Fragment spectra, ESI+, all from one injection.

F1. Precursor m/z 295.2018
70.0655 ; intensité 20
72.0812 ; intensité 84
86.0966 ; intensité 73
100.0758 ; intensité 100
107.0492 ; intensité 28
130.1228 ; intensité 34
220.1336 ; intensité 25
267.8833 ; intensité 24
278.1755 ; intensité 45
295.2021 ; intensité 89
Best ion formula, uncertain: C16H27N2O3+. Retention 78 s.
Peak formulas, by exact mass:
  m/z 295.2021 C16H27N2O3+ precursor
  m/z 278.1755 C16H24NO3+ loss of NH3
  m/z 220.1336 C13H18NO2+ loss of C3H9NO
  m/z 130.1228 C7H16NO+ loss of C9H11NO2
  m/z 107.0492 C7H7O+ loss of C9H20N2O2
  m/z 100.0758 C5H10NO+ loss of C11H17NO2
  m/z 86.0966 C5H12N+
  m/z 72.0812 C4H10N+
  m/z 70.0655 C4H8N+

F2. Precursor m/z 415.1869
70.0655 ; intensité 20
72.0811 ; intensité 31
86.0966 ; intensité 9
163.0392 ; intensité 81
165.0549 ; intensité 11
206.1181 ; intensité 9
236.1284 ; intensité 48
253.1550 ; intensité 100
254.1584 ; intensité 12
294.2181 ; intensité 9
C22H27N2O6+; most likely C22H26N2O6 as [M+H]+. No structure assigned. Retention 78 s.
Candidates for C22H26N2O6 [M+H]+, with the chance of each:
  O=C(C=Cc1ccc(O)c(O)c1)NCCCCNC(=O)CCc1ccc(O)c(O)c1 (in silico) (0.22)
  something else (0.78)
Peak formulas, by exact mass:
  m/z 253.1550 C13H21N2O3+ loss of C9H6O3
  m/z 236.1284 C13H18NO3+ loss of C9H9NO3
  m/z 206.1181 C12H16NO2+
  m/z 165.0549 C9H9O3+
  m/z 163.0392 C9H7O3+
  m/z 86.0966 C5H12N+
  m/z 72.0811 C4H10N+
  m/z 70.0655 C4H8N+

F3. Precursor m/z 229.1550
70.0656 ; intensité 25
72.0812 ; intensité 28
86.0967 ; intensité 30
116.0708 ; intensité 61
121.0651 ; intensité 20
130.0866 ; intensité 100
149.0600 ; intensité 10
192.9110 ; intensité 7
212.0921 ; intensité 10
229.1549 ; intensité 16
C11H21N2O3+; most likely C11H20N2O3 as [M+H]+. No structure assigned. Class: Carboxylic acids and derivatives. Retention 81 s.
Peak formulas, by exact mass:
  m/z 229.1549 C11H21N2O3+ precursor
  m/z 130.0866 C6H12NO2+ loss of C5H9NO
  m/z 121.0651 C8H9O+ loss of C3H12N2O2
  m/z 116.0708 C5H10NO2+ loss of C6H11NO
  m/z 86.0967 C5H12N+ loss of C6H9NO3
  m/z 72.0812 C4H10N+ loss of C7H11NO3
  m/z 70.0656 C4H8N+ loss of C7H13NO3

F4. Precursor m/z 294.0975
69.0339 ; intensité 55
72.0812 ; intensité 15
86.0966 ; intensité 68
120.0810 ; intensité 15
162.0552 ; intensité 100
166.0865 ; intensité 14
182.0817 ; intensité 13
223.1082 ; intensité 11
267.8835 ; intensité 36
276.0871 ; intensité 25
Composition C14H16NO6+; not identified further. Retention 85 s.
Peak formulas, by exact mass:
  m/z 276.0871 C14H14NO5+ loss of H2O
  m/z 182.0817 C9H12NO3+ loss of C5H4O3
  m/z 166.0865 C9H12NO2+ loss of C5H4O4
  m/z 162.0552 C9H8NO2+ loss of C5H8O4
  m/z 120.0810 C8H10N+ loss of C6H6O6
  m/z 72.0812 C4H10N+
  m/z 69.0339 C4H5O+

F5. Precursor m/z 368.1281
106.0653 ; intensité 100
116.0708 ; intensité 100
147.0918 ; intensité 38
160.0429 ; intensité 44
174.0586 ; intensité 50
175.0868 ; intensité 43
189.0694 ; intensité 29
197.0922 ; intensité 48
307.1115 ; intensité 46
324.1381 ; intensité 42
C16H22N3O5S+; most likely C16H21N3O5S as [M+H]+. No structure assigned. Retention 89 s.
Candidates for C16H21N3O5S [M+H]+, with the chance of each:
  CC1(C)SC(C(NC(=O)C(N)c2ccccc2)C(=O)O)NC1C(=O)O (0.48)
  something else (0.52)
Peak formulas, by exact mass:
  m/z 324.1381 C15H22N3O3S+ loss of CO2
  m/z 307.1115 C15H19N2O3S+ loss of CH3NO2
  m/z 197.0922 C9H13N2O3+ loss of C7H9NO2S
  m/z 175.0868 C10H11N2O+ loss of C6H11NO4S
  m/z 174.0586 C7H12NO2S+ loss of C9H10N2O3
  m/z 160.0429 C6H10NO2S+
  m/z 147.0918 C9H11N2+
  m/z 116.0708 C5H10NO2+
  m/z 106.0653 C7H8N+

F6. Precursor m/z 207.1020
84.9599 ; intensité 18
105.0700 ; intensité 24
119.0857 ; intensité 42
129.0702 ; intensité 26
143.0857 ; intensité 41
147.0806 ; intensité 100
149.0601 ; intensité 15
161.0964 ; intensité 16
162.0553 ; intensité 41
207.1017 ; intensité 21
Composition C12H15O3+; not identified further. Retention 89 s.
Candidates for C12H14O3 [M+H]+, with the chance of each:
  CC(=O)C=CC=CC=CC1CCC(=O)O1 (in silico) (0.06)
  1,5,5a,6,7,8a,9,9a-octahydroazuleno[6,7-b]furan-2,8-dione, O=C1CC2CC3C(=O)CCC3CC=C2O1 (0.06)
  something else (0.88)
Peak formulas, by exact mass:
  m/z 207.1017 C12H15O3+ precursor
  m/z 161.0964 C11H13O+ loss of CH2O2
  m/z 149.0601 C9H9O2+ loss of C3H6O
  m/z 147.0806 C10H11O+ loss of C2H4O2
  m/z 143.0857 C11H11+ loss of CH2O2 + H2O
  m/z 129.0702 C10H9+ loss of C2H6O3
  m/z 119.0857 C9H11+ loss of C3H4O3
  m/z 105.0700 C8H9+ loss of C4H6O3

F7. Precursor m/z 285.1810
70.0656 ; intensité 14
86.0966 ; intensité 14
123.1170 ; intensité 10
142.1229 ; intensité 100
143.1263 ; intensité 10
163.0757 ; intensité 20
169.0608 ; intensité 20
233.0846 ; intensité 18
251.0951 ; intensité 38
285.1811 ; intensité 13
C14H25N2O4+; most likely C14H24N2O4 as [M+H]+. No structure assigned. Class: Carboxylic acids and derivatives. Retention 92 s.
Peak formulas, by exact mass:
  m/z 285.1811 C14H25N2O4+ precursor
  m/z 169.0608 C7H9N2O3+ loss of C7H16O
  m/z 142.1229 C8H16NO+ loss of C6H9NO3
  m/z 123.1170 C9H15+ loss of C5H10N2O4
  m/z 86.0966 C5H12N+ loss of C9H13NO4
  m/z 70.0656 C4H8N+

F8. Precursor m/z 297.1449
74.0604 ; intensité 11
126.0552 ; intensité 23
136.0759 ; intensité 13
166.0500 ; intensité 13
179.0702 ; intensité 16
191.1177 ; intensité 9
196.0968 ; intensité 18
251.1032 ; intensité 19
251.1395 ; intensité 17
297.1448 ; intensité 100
C14H21N2O5+; most likely C14H20N2O5 as [M+H]+. No structure assigned. Retention 92 s.
Peak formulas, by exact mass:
  m/z 297.1448 C14H21N2O5+ precursor
  m/z 251.1395 C13H19N2O3+ loss of CH2O2
  m/z 251.1032 C12H15N2O4+ loss of C2H6O
  m/z 196.0968 C10H14NO3+ loss of C4H7NO2
  m/z 191.1177 C11H15N2O+ loss of C3H6O4
  m/z 179.0702 C10H11O3+ loss of C4H10N2O2
  m/z 166.0500 C8H8NO3+ loss of C6H13NO2
  m/z 136.0759 C8H10NO+ loss of C6H11NO4
  m/z 126.0552 C6H8NO2+ loss of C8H13NO3
  m/z 74.0604 C3H8NO+

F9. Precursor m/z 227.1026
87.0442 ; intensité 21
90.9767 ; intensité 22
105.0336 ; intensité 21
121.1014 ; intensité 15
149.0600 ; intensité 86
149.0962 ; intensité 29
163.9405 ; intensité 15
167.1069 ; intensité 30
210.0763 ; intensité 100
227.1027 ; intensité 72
C10H15N2O4+; most likely C10H14N2O4 as [M+H]+. No structure assigned. Retention 96 s.
Candidates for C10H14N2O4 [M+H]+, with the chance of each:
  Porphobilinogen, NCc1[nH]cc(CCC(=O)O)c1CC(=O)O (0.27)
  something else (0.73)
Peak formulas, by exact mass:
  m/z 227.1027 C10H15N2O4+ precursor
  m/z 210.0763 C10H12NO4+ loss of NH3
  m/z 149.0600 C9H9O2+ loss of CH6N2O2
  m/z 105.0336 C7H5O+ loss of C3H10N2O3
  m/z 87.0442 C4H7O2+ loss of C6H8N2O2

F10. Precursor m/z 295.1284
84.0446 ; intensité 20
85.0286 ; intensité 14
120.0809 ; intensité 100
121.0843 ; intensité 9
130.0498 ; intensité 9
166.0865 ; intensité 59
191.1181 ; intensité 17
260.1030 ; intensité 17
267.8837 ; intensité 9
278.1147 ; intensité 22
Formula C14H18N2O5, ion [M+H]+. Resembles Glutamylphenylalanine (O=C(CCC(N)C(=O)O)NC(Cc1ccccc1)C(=O)O) but not peak for peak; possibly an isomer. Retention 99 s.
Peak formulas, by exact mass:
  m/z 166.0865 C9H12NO2+ loss of C5H7NO3
  m/z 130.0498 C5H8NO3+ loss of C9H11NO2
  m/z 120.0809 C8H10N+ loss of C6H9NO5
  m/z 84.0446 C4H6NO+

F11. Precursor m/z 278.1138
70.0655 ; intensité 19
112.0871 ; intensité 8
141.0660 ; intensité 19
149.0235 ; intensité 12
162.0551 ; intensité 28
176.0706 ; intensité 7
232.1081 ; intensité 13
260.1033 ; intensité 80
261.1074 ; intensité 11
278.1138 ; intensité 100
Composition C13H16N3O4+; not identified further. Retention 105 s.
Peak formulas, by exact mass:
  m/z 278.1138 C13H16N3O4+ precursor
  m/z 260.1033 C13H14N3O3+ loss of H2O
  m/z 232.1081 C12H14N3O2+ loss of CH2O2
  m/z 176.0706 C10H10NO2+ loss of C3H6N2O2
  m/z 162.0551 C9H8NO2+ loss of C4H8N2O2
  m/z 149.0235 C8H5O3+ loss of C5H11N3O
  m/z 141.0660 C6H9N2O2+ loss of C7H7NO2
  m/z 112.0871 C5H10N3+ loss of C8H6O4
  m/z 70.0655 C4H8N+

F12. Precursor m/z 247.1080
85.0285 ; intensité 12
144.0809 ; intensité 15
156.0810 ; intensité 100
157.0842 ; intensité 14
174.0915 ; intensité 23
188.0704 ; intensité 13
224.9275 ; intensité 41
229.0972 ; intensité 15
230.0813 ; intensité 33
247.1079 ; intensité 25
C13H15N2O3+; most likely C13H14N2O3 as [M+H]+. No structure assigned. Retention 105 s.
Candidates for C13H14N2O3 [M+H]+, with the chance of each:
  O=C(O)C1Cc2c([nH]c3ccccc23)C(CO)N1 (0.43)
  2-amino-5-(1H-indol-3-yl)-4-oxopentanoic acid, NC(CC(=O)Cc1c[nH]c2ccccc12)C(=O)O (0.04)
  something else (0.53)
Peak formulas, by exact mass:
  m/z 247.1079 C13H15N2O3+ precursor
  m/z 230.0813 C13H12NO3+ loss of NH3
  m/z 229.0972 C13H13N2O2+ loss of H2O
  m/z 188.0704 C11H10NO2+ loss of C2H5NO
  m/z 174.0915 C11H12NO+ loss of C2H3NO2
  m/z 156.0810 C11H10N+ loss of C2H5NO3
  m/z 144.0809 C10H10N+ loss of C3H5NO3
  m/z 85.0285 C4H5O2+ loss of C9H10N2O

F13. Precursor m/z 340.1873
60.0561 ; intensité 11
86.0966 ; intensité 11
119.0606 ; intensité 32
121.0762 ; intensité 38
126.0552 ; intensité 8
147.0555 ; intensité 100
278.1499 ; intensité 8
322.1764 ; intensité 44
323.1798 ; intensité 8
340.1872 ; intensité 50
C16H26N3O5+; most likely C16H25N3O5 as [M+H]+. No structure assigned. Retention 105 s.
Peak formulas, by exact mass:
  m/z 340.1872 C16H26N3O5+ precursor
  m/z 322.1764 C16H24N3O4+ loss of H2O
  m/z 278.1499 C14H20N3O3+ loss of C2H6O2
  m/z 147.0555 C8H7N2O+ loss of C8H19NO4
  m/z 126.0552 C6H8NO2+
  m/z 121.0762 C7H9N2+
  m/z 119.0606 C7H7N2+
  m/z 86.0966 C5H12N+

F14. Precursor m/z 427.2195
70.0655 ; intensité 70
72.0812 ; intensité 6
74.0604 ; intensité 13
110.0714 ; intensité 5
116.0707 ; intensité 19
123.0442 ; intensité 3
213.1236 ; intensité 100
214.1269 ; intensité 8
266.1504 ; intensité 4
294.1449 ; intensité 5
C19H31N4O7+; most likely C19H30N4O7 as [M+H]+. No structure assigned. Retention 107 s.
Candidates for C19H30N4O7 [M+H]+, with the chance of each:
  CC(=O)NC(C)C(=O)NC(C(=O)N1CCCC1C(=O)N1CCCC1C(=O)O)C(C)O (in silico) (0.20)
  something else (0.80)
Peak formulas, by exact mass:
  m/z 294.1449 C14H20N3O4+ loss of C5H11NO3
  m/z 266.1504 C13H20N3O3+ loss of C6H11NO4
  m/z 213.1236 C10H17N2O3+
  m/z 116.0707 C5H10NO2+
  m/z 110.0714 C5H8N3+
  m/z 74.0604 C3H8NO+
  m/z 72.0812 C4H10N+
  m/z 70.0655 C4H8N+

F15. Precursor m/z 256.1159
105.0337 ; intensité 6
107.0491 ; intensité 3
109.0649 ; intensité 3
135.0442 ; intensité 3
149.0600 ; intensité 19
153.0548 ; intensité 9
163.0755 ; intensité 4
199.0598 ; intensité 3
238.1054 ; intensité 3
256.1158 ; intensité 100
Composition C10H19NNaO5+; not identified further. Another ion of the same compound would help confirm this. Retention 108 s.
Peak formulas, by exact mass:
  m/z 256.1158 C10H19NNaO5+ precursor
  m/z 238.1054 C10H17NNaO4+ loss of H2O
  m/z 163.0755 C10H11O2+ loss of H8NNaO3
  m/z 153.0548 C8H9O3+ loss of C2H10NNaO2
  m/z 149.0600 C9H9O2+ loss of CH10NNaO3
  m/z 135.0442 C8H7O2+ loss of C2H12NNaO3
  m/z 109.0649 C7H9O+ loss of C3H10NNaO4
  m/z 107.0491 C7H7O+ loss of C3H12NNaO4
  m/z 105.0337 C7H5O+ loss of C3H14NNaO4

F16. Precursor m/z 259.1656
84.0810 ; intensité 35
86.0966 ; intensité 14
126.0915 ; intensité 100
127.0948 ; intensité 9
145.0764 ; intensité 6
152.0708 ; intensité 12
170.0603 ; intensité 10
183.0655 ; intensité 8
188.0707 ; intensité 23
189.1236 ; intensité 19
C12H23N2O4+; most likely C12H22N2O4 as [M+H]+. No structure assigned. Retention 108 s.
Candidates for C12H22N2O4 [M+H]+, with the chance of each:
  CCCC(=O)NC(CCCCNC(C)=O)C(=O)O (in silico) (0.07)
  CCCC(=O)NCCCCC(NC(C)=O)C(=O)O (in silico) (0.05)
  something else (0.88)
Peak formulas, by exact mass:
  m/z 189.1236 C8H17N2O3+ loss of C4H6O
  m/z 145.0764 C9H9N2+ loss of C3H14O4
  m/z 126.0915 C7H12NO+ loss of C5H11NO3
  m/z 86.0966 C5H12N+ loss of C7H11NO4
  m/z 84.0810 C5H10N+ loss of C7H13NO4

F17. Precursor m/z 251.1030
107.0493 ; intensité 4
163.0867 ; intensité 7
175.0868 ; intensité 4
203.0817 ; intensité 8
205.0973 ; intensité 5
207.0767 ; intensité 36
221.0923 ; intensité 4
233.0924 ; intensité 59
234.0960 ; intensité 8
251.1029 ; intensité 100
Composition C12H15N2O4+; not identified further. Retention 108 s.
Peak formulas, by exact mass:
  m/z 251.1029 C12H15N2O4+ precursor
  m/z 233.0924 C12H13N2O3+ loss of H2O
  m/z 221.0923 C11H13N2O3+ loss of CH2O
  m/z 207.0767 C10H11N2O3+ loss of C2H4O
  m/z 205.0973 C11H13N2O2+ loss of CH2O2
  m/z 203.0817 C11H11N2O2+ loss of CH4O2
  m/z 175.0868 C10H11N2O+ loss of C2H4O3
  m/z 163.0867 C9H11N2O+ loss of C3H4O3
  m/z 107.0493 C7H7O+ loss of C5H8N2O3

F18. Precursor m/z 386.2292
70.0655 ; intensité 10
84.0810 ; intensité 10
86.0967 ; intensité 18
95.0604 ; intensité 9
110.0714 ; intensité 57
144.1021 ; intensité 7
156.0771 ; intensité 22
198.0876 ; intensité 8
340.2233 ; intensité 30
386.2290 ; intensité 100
Best ion formula, uncertain: C18H32N3O6+. Retention 108 s.
Peak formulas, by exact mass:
  m/z 386.2290 C18H32N3O6+ precursor
  m/z 340.2233 C17H30N3O4+ loss of CH2O2
  m/z 198.0876 C8H12N3O3+ loss of C10H20O3
  m/z 156.0771 C6H10N3O2+
  m/z 144.1021 C7H14NO2+
  m/z 110.0714 C5H8N3+
  m/z 95.0604 C5H7N2+
  m/z 86.0967 C5H12N+
  m/z 84.0810 C5H10N+
  m/z 70.0655 C4H8N+

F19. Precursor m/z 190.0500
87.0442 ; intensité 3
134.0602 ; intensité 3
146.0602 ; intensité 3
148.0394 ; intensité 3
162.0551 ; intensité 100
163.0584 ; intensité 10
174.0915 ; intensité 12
Composition C10H8NO3+; not identified further. Retention 110 s.
Peak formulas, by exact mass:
  m/z 162.0551 C9H8NO2+ loss of CO

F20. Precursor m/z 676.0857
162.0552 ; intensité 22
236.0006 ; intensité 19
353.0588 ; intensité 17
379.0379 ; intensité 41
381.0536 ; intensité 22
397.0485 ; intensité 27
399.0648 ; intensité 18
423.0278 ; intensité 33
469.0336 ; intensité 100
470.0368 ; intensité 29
Unknown. Retention 113 s.

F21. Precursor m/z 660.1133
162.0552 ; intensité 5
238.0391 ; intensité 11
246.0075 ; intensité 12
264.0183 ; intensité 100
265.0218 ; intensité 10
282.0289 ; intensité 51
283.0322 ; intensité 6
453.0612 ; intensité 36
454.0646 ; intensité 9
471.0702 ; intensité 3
Not annotated. Retention 114 s.

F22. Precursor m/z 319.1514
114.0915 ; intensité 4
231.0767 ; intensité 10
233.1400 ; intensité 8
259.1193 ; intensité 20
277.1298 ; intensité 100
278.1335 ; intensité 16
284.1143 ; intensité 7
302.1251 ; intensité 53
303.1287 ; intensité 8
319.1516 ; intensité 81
Best ion formula, uncertain: C14H19N6O3+. Retention 115 s.
Peak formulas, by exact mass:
  m/z 319.1516 C14H19N6O3+ precursor
  m/z 302.1251 C14H16N5O3+ loss of NH3
  m/z 284.1143 C14H14N5O2+ loss of H2O + NH3
  m/z 277.1298 C13H17N4O3+ loss of CH2N2
  m/z 259.1193 C13H15N4O2+ loss of CH4N2O
  m/z 233.1400 C12H17N4O+ loss of C2H2N2O2
  m/z 231.0767 C12H11N2O3+ loss of C2H8N4

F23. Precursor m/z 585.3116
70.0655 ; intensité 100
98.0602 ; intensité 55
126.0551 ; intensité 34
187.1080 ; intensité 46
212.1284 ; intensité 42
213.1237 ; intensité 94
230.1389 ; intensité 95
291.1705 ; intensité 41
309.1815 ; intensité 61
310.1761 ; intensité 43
C27H45N4O10+; most likely C27H44N4O10 as [M+H]+. No structure assigned. Retention 115 s.
Candidates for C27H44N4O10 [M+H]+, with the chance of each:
  CC(C)CC(NCC(=O)C(O)C(O)C(O)CO)C(=O)N1CCCC1C(=O)N1CCCC1C(=O)N1CCCC1C(=O)O (in silico) (0.12)
  CCC(C)C(NCC(=O)C(O)C(O)C(O)CO)C(=O)N1CCCC1C(=O)N1CCCC1C(=O)N1CCCC1C(=O)O (in silico) (0.05)
  something else (0.83)
Peak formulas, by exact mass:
  m/z 310.1761 C15H24N3O4+
  m/z 309.1815 C16H25N2O4+
  m/z 291.1705 C16H23N2O3+
  m/z 230.1389 C11H20NO4+
  m/z 213.1237 C10H17N2O3+
  m/z 212.1284 C11H18NO3+
  m/z 187.1080 C8H15N2O3+
  m/z 126.0551 C6H8NO2+
  m/z 98.0602 C5H8NO+
  m/z 70.0655 C4H8N+

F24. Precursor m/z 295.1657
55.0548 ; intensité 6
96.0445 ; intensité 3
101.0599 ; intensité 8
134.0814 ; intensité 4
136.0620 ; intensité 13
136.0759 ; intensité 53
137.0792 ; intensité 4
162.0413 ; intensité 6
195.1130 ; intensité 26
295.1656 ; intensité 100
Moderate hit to H-Tyr-Ile-OH, CCC(C)C(NC(=O)C(N)Cc1ccc(O)cc1)C(=O)O; C15H22N2O4 as [M+H]+. The formula is firmer than the structure. Retention 119 s.
Peak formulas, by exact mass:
  m/z 295.1656 C15H23N2O4+ precursor
  m/z 195.1130 C10H15N2O2+ loss of C5H8O2
  m/z 136.0759 C8H10NO+ loss of C7H13NO3
  m/z 101.0599 C5H9O2+ loss of C10H14N2O2
  m/z 96.0445 C5H6NO+ loss of C10H17NO3

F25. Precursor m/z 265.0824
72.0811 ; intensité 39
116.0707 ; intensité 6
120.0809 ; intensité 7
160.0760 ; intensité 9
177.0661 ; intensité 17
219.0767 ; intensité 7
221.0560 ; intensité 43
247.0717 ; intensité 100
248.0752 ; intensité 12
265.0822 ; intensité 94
C12H13N2O5+; most likely C12H12N2O5 as [M+H]+. No structure assigned. Retention 120 s.
Candidates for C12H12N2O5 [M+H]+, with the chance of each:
  temodox, Cc1c(C(=O)OCCO)[n+]([O-])c2ccccc2[n+]1[O-] (0.34)
  CC(O)n1cc(C(=O)O)c(=O)c2ccc(CO)nc21 (in silico) (0.03)
  something else (0.63)
Peak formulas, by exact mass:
  m/z 265.0822 C12H13N2O5+ precursor
  m/z 247.0717 C12H11N2O4+ loss of H2O
  m/z 221.0560 C10H9N2O4+ loss of C2H4O
  m/z 219.0767 C11H11N2O3+ loss of CH2O2
  m/z 177.0661 C9H9N2O2+ loss of C3H4O3
  m/z 160.0760 C10H10NO+ loss of C2H3NO4
  m/z 120.0809 C8H10N+ loss of C4H3NO5

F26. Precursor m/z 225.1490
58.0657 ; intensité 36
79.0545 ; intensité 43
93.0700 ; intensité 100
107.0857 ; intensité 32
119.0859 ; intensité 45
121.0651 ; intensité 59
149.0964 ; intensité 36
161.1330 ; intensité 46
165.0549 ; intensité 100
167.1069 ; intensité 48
C13H21O3+; most likely C13H20O3 as [M+H]+. No structure assigned. Retention 122 s.
Candidates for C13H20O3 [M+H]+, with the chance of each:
  Annuionone A, CC(=O)CCC1C2(C)COC1(C)CC(=O)C2 (0.06)
  CC12C=CC3(OO1)C(C)(C)CCCC3(C)O2 (0.05)
  Apocynol A, CC(O)C=CC1C(CO)=CC(=O)CC1(C)C (0.03)
  something else (0.86)
Peak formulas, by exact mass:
  m/z 167.1069 C10H15O2+ loss of C3H6O
  m/z 161.1330 C12H17+ loss of CH2O2 + H2O
  m/z 149.0964 C10H13O+ loss of C3H8O2
  m/z 121.0651 C8H9O+ loss of C5H12O2
  m/z 119.0859 C9H11+ loss of C4H10O3
  m/z 107.0857 C8H11+ loss of C5H10O3
  m/z 93.0700 C7H9+ loss of C6H12O3
  m/z 79.0545 C6H7+ loss of C7H14O3

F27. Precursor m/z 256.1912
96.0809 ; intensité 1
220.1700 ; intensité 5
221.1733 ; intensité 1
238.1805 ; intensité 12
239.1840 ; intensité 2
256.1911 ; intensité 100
C14H26NO3+; most likely C14H25NO3 as [M+H]+. No structure assigned. Retention 124 s.
Peak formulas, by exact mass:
  m/z 256.1911 C14H26NO3+ precursor
  m/z 238.1805 C14H24NO2+ loss of H2O
  m/z 220.1700 C14H22NO+ loss of 2 H2O
  m/z 96.0809 C6H10N+ loss of C8H16O3

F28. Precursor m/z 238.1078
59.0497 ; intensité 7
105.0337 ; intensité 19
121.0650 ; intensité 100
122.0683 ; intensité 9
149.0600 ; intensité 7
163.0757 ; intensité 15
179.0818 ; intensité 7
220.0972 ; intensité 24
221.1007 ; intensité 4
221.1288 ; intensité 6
Composition C12H16NO4+; not identified further. Retention 124 s.
Peak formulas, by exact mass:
  m/z 220.0972 C12H14NO3+ loss of H2O
  m/z 163.0757 C10H11O2+ loss of C2H5NO2
  m/z 149.0600 C9H9O2+ loss of C3H7NO2
  m/z 121.0650 C8H9O+ loss of C4H7NO3
  m/z 105.0337 C7H5O+ loss of C5H11NO3
  m/z 59.0497 C3H7O+ loss of C9H9NO3

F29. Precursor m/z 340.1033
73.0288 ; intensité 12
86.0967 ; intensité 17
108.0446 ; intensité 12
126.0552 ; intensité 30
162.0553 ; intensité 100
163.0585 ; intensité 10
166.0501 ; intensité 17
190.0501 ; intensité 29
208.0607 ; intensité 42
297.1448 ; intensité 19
C15H18NO8+; most likely C15H17NO8 as [M+H]+. No structure assigned. Retention 124 s.
Peak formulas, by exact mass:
  m/z 208.0607 C10H10NO4+ loss of C5H8O4
  m/z 190.0501 C10H8NO3+ loss of C5H10O5
  m/z 166.0501 C8H8NO3+ loss of C7H10O5
  m/z 162.0553 C9H8NO2+ loss of C6H10O6
  m/z 126.0552 C6H8NO2+
  m/z 108.0446 C6H6NO+
  m/z 86.0967 C5H12N+
  m/z 73.0288 C3H5O2+

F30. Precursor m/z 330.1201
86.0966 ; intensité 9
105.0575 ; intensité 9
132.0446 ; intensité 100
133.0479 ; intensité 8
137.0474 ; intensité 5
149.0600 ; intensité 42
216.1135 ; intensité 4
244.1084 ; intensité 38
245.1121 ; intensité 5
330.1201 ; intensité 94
Best ion formula, uncertain: C15H16N5O4+. Retention 127 s.
Peak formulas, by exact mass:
  m/z 330.1201 C15H16N5O4+ precursor
  m/z 244.1084 C13H14N3O2+ loss of C2H2N2O2
  m/z 149.0600 C9H9O2+ loss of C6H7N5O2
  m/z 132.0446 C8H6NO+ loss of C7H10N4O3

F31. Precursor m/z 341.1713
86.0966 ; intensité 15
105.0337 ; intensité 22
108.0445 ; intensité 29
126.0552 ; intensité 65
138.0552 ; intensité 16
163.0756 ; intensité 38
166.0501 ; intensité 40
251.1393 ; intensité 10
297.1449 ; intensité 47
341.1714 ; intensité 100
Best ion formula, uncertain: C16H25N2O6+. Retention 127 s.
Peak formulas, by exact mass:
  m/z 341.1714 C16H25N2O6+ precursor
  m/z 297.1449 C14H21N2O5+ loss of C2H4O
  m/z 251.1393 C13H19N2O3+ loss of C3H6O3
  m/z 166.0501 C8H8NO3+ loss of C8H17NO3
  m/z 163.0756 C10H11O2+ loss of C6H14N2O4
  m/z 138.0552 C7H8NO2+
  m/z 126.0552 C6H8NO2+
  m/z 108.0445 C6H6NO+
  m/z 105.0337 C7H5O+
  m/z 86.0966 C5H12N+

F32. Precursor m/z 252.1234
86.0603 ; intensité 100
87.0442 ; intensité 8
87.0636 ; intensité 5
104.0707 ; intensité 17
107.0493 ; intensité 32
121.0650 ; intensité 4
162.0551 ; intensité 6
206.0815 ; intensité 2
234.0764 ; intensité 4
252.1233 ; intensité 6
C13H18NO4+; most likely C13H17NO4 as [M+H]+. No structure assigned. Retention 128 s.
Candidates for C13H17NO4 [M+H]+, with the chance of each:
  O=C(O)CCCNC(=O)CCc1ccc(O)cc1 (in silico) (0.21)
  something else (0.79)
Peak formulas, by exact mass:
  m/z 252.1233 C13H18NO4+ precursor
  m/z 162.0551 C9H8NO2+ loss of C4H10O2
  m/z 107.0493 C7H7O+ loss of C6H11NO3
  m/z 104.0707 C4H10NO2+ loss of C9H8O2
  m/z 87.0442 C4H7O2+ loss of C9H11NO2
  m/z 86.0603 C4H8NO+ loss of C9H10O3

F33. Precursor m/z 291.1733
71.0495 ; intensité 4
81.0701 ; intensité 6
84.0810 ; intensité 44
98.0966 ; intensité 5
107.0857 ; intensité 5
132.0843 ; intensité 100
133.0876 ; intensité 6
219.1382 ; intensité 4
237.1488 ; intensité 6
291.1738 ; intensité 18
C13H27N2O3S+; most likely C13H26N2O3S as [M+H]+. No structure assigned. Class: Carboxylic acids and derivatives. Retention 129 s.
Peak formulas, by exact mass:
  m/z 291.1738 C13H27N2O3S+ precursor
  m/z 132.0843 C6H14NS+ loss of C7H13NO3
  m/z 107.0857 C8H11+ loss of C5H16N2O3S
  m/z 98.0966 C6H12N+ loss of C7H15NO3S
  m/z 84.0810 C5H10N+
  m/z 81.0701 C6H9+

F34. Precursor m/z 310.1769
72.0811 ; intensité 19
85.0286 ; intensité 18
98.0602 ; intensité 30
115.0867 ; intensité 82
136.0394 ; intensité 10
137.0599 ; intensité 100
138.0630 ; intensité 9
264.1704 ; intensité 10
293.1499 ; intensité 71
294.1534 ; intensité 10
C15H24N3O4+; most likely C15H23N3O4 as [M+H]+. No structure assigned. Retention 129 s.
Candidates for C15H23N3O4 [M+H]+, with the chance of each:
  COc1cc(CCC(=O)NCCCCNC(N)=O)ccc1O (in silico) (0.12)
  something else (0.88)
Peak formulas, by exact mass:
  m/z 293.1499 C15H21N2O4+ loss of NH3
  m/z 264.1704 C14H22N3O2+ loss of CH2O2
  m/z 137.0599 C8H9O2+ loss of C7H15N3O2
  m/z 136.0394 C7H6NO2+ loss of C8H18N2O2
  m/z 115.0867 C5H11N2O+ loss of C10H13NO3
  m/z 98.0602 C5H8NO+
  m/z 85.0286 C4H5O2+
  m/z 72.0811 C4H10N+

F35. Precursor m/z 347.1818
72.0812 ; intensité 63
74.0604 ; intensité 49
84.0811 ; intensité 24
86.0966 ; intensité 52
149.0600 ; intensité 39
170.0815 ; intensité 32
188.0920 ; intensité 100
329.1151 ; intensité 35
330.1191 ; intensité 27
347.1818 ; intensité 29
Best ion formula, uncertain: C15H27N2O7+. Retention 129 s.
Peak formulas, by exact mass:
  m/z 347.1818 C15H27N2O7+ precursor
  m/z 188.0920 C8H14NO4+ loss of C7H13NO3
  m/z 170.0815 C8H12NO3+ loss of C7H15NO4
  m/z 149.0600 C9H9O2+ loss of C6H18N2O5
  m/z 86.0966 C5H12N+
  m/z 84.0811 C5H10N+
  m/z 74.0604 C3H8NO+
  m/z 72.0812 C4H10N+

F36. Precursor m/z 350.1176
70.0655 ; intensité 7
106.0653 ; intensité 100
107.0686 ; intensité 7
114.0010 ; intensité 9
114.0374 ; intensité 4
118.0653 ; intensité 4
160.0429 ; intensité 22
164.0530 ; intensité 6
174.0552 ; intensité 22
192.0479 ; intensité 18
[M+H]+ of Ampicillin (C16H19N3O4S); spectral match. CC1(C)SC2C(NC(=O)C(N)c3ccccc3)C(=O)N2C1C(=O)O. Retention 129 s.
Peak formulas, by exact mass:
  m/z 192.0479 C10H10NOS+ loss of C6H10N2O3
  m/z 174.0552 C10H8NO2+ loss of C6H12N2O2S
  m/z 164.0530 C9H10NS+ loss of C7H10N2O4
  m/z 160.0429 C6H10NO2S+ loss of C10H10N2O2
  m/z 118.0653 C8H8N+
  m/z 114.0374 C5H8NS+
  m/z 114.0010 C4H4NOS+
  m/z 106.0653 C7H8N+ (piece *C(N)c1ccccc1)
  m/z 70.0655 C4H8N+

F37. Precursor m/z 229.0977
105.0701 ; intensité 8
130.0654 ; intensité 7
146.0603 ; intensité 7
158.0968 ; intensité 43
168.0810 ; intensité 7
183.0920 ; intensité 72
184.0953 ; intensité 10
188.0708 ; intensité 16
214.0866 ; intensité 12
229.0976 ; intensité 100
Composition C13H13N2O2+; not identified further. Retention 132 s.
Peak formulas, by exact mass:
  m/z 229.0976 C13H13N2O2+ precursor
  m/z 188.0708 C11H10NO2+ loss of C2H3N
  m/z 183.0920 C12H11N2+ loss of CH2O2
  m/z 168.0810 C12H10N+ loss of CH3NO2
  m/z 158.0968 C11H12N+ loss of C2HNO2
  m/z 146.0603 C9H8NO+ loss of C4H5NO
  m/z 130.0654 C9H8N+ loss of C4H5NO2
  m/z 105.0701 C8H9+ loss of C5H4N2O2

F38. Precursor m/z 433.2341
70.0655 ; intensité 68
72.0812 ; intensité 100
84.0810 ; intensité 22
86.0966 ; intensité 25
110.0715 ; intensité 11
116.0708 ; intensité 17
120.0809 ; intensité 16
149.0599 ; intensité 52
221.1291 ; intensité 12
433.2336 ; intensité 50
Composition C23H33N2O6+; not identified further. Retention 132 s.
Peak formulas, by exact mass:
  m/z 433.2336 C23H33N2O6+ precursor
  m/z 221.1291 C12H17N2O2+
  m/z 149.0599 C9H9O2+
  m/z 120.0809 C8H10N+
  m/z 116.0708 C5H10NO2+
  m/z 86.0966 C5H12N+
  m/z 84.0810 C5H10N+
  m/z 72.0812 C4H10N+
  m/z 70.0655 C4H8N+

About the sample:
Species: Mus musculus
Instrument: Q Exactive
Study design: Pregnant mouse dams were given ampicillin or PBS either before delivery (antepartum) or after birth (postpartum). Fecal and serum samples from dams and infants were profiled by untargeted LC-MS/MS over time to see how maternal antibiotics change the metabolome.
Material: feces
Method: C18 positive mode DDA Q Exactive
Study: Maternal Infant Mouse Antibiotics
Accession: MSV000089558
